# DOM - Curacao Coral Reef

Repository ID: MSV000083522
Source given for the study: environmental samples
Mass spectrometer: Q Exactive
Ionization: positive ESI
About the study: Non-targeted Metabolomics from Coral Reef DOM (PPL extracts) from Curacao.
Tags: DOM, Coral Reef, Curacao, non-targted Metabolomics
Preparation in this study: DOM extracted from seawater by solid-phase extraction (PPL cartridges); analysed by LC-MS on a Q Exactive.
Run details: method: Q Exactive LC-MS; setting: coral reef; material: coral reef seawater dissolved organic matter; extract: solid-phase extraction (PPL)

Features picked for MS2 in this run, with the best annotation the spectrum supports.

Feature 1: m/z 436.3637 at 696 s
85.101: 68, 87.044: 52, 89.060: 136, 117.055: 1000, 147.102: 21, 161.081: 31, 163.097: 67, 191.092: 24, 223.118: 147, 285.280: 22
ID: Likely formula C23H46O6 ([M+NH4]+, ion C23H50NO6+). Estimated probability 0.99.
Peak formulas, by exact mass: 223.118 C9H19O6+; 163.097 C7H15O4+; 117.055 C5H9O3+; 87.044 C4H7O2+; 85.101 C6H13+
Candidates for C23H46O6 [M+NH4]+, with the chance of each: CCCCCCCCCCCCCCOCCOCCOCCOCC(=O)OC (in silico) 20%; none of these 80%

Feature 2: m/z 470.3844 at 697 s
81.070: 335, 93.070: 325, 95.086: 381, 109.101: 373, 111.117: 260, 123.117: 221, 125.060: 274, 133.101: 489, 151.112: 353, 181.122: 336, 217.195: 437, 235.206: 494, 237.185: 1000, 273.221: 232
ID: Ion formula C27H52NO5+; adduct and structure open. Class: Fatty Acyls. Estimated probability 1.00.
Peak formulas, by exact mass: 237.185 C15H25O2+; 235.206 C16H27O+; 217.195 C16H25+; 181.122 C11H17O2+; 151.112 C10H15O+; 133.101 C10H13+; 125.060 C7H9O2+; 123.117 C9H15+; 111.117 C8H15+; 109.101 C8H13+; 95.086 C7H11+; 93.070 C7H9+; 81.070 C6H9+

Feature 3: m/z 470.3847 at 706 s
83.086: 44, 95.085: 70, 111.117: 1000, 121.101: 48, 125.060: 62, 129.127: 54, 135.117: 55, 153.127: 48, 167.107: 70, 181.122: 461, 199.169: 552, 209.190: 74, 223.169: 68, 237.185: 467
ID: Ion formula C27H52NO5+; adduct and structure open. Estimated probability 0.97.
Peak formulas, by exact mass: 237.185 C15H25O2+; 223.169 C14H23O2+; 209.190 C14H25O+; 199.169 C12H23O2+; 181.122 C11H17O2+; 167.107 C10H15O2+; 153.127 C10H17O+; 135.117 C10H15+; 129.127 C8H17O+; 125.060 C7H9O2+; 121.101 C9H13+; 111.117 C8H15+; 95.085 C7H11+; 83.086 C6H11+

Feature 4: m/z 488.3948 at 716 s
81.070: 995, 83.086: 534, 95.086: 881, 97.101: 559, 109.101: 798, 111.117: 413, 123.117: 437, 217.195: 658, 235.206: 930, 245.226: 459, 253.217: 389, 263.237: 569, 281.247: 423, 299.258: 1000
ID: Likely formula C27H50O6 ([M+NH4]+, ion C27H54NO6+). Estimated probability 0.91.
Peak formulas, by exact mass: 299.258 C18H35O3+; 281.247 C18H33O2+; 263.237 C18H31O+; 253.217 C16H29O2+; 245.226 C18H29+; 235.206 C16H27O+; 217.195 C16H25+; 123.117 C9H15+; 111.117 C8H15+; 109.101 C8H13+; 97.101 C7H13+; 95.086 C7H11+; 83.086 C6H11+; 81.070 C6H9+

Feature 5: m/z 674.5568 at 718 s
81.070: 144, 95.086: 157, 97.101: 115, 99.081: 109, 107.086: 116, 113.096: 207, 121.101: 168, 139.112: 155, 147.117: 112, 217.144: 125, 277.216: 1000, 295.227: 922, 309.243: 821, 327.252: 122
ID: Ion formula C38H76NO8+; adduct and structure open. Estimated probability 0.97.
Peak formulas, by exact mass: 309.243 C19H33O3+; 295.227 C18H31O3+; 277.216 C18H29O2+; 217.144 C11H21O4+; 147.117 C11H15+; 139.112 C9H15O+; 121.101 C9H13+; 113.096 C7H13O+; 107.086 C8H11+; 99.081 C6H11O+; 97.101 C7H13+; 95.086 C7H11+; 81.070 C6H9+

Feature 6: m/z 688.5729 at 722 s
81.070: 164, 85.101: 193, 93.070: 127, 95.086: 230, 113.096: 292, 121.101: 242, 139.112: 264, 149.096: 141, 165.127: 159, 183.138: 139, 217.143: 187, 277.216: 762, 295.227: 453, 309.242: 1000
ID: Precursor ion composition C39H78NO8+; no structure assigned.
Peak formulas, by exact mass: 309.242 C19H33O3+; 295.227 C18H31O3+; 277.216 C18H29O2+; 217.143 C11H21O4+; 183.138 C11H19O2+; 165.127 C11H17O+; 149.096 C10H13O+; 139.112 C9H15O+; 121.101 C9H13+; 113.096 C7H13O+; 95.086 C7H11+; 93.070 C7H9+; 85.101 C6H13+; 81.070 C6H9+

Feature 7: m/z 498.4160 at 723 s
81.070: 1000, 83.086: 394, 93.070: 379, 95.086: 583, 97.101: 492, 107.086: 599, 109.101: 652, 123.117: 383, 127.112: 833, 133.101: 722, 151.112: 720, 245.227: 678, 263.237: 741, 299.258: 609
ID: Likely formula C29H52O5 ([M+NH4]+, ion C29H56NO5+). Estimated probability 0.97.
Peak formulas, by exact mass: 299.258 C18H35O3+; 263.237 C18H31O+; 245.227 C18H29+; 151.112 C10H15O+; 133.101 C10H13+; 127.112 C8H15O+; 123.117 C9H15+; 109.101 C8H13+; 107.086 C8H11+; 97.101 C7H13+; 95.086 C7H11+; 93.070 C7H9+; 83.086 C6H11+; 81.070 C6H9+

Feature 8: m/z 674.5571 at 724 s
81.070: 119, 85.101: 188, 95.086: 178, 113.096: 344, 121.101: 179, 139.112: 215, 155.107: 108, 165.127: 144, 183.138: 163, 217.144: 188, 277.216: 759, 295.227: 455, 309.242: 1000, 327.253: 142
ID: Ion formula C38H76NO8+; adduct and structure open. Estimated probability 0.97.
Peak formulas, by exact mass: 327.253 C19H35O4+; 309.242 C19H33O3+; 295.227 C18H31O3+; 277.216 C18H29O2+; 217.144 C11H21O4+; 183.138 C11H19O2+; 165.127 C11H17O+; 155.107 C9H15O2+; 139.112 C9H15O+; 121.101 C9H13+; 113.096 C7H13O+; 95.086 C7H11+; 85.101 C6H13+; 81.070 C6H9+

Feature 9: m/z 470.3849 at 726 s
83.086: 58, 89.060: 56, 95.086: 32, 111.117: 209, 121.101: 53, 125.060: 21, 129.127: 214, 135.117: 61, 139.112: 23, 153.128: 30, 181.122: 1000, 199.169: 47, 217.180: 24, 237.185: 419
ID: Ion formula C27H52NO5+; adduct and structure open. Estimated probability 0.94.
Peak formulas, by exact mass: 237.185 C15H25O2+; 199.169 C12H23O2+; 181.122 C11H17O2+; 135.117 C10H15+; 129.127 C8H17O+; 121.101 C9H13+; 111.117 C8H15+; 83.086 C6H11+

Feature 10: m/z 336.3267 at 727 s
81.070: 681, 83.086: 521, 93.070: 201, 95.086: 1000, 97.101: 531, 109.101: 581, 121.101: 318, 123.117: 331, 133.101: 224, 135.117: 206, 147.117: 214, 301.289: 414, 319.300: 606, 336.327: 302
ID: Likely formula C22H41NO ([M+H]+, ion C22H42NO+). Estimated probability 0.95.
Peak formulas, by exact mass: 336.327 C22H42NO+ (precursor); 319.300 C22H39O+ (loss of NH3); 301.289 C22H37+ (loss of H2O + NH3); 147.117 C11H15+; 135.117 C10H15+; 133.101 C10H13+; 123.117 C9H15+; 121.101 C9H13+; 109.101 C8H13+; 97.101 C7H13+; 95.086 C7H11+; 93.070 C7H9+; 83.086 C6H11+; 81.070 C6H9+

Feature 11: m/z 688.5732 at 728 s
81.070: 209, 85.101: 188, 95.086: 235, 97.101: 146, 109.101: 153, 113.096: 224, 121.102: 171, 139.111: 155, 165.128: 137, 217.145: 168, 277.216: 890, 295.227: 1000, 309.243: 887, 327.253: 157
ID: Level 4: C39H78NO8+.
Peak formulas, by exact mass: 327.253 C19H35O4+; 309.243 C19H33O3+; 295.227 C18H31O3+; 277.216 C18H29O2+; 165.128 C11H17O+; 139.111 C9H15O+; 121.102 C9H13+; 113.096 C7H13O+; 109.101 C8H13+; 97.101 C7H13+; 95.086 C7H11+; 85.101 C6H13+; 81.070 C6H9+

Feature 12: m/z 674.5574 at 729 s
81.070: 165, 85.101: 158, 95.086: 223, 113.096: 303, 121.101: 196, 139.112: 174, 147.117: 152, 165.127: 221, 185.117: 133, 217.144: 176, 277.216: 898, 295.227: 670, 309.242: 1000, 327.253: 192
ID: Ion formula C38H76NO8+; adduct and structure open. Estimated probability 0.97.
Peak formulas, by exact mass: 327.253 C19H35O4+; 309.242 C19H33O3+; 295.227 C18H31O3+; 277.216 C18H29O2+; 217.144 C11H21O4+; 185.117 C10H17O3+; 165.127 C11H17O+; 147.117 C11H15+; 139.112 C9H15O+; 121.101 C9H13+; 113.096 C7H13O+; 95.086 C7H11+; 85.101 C6H13+; 81.070 C6H9+
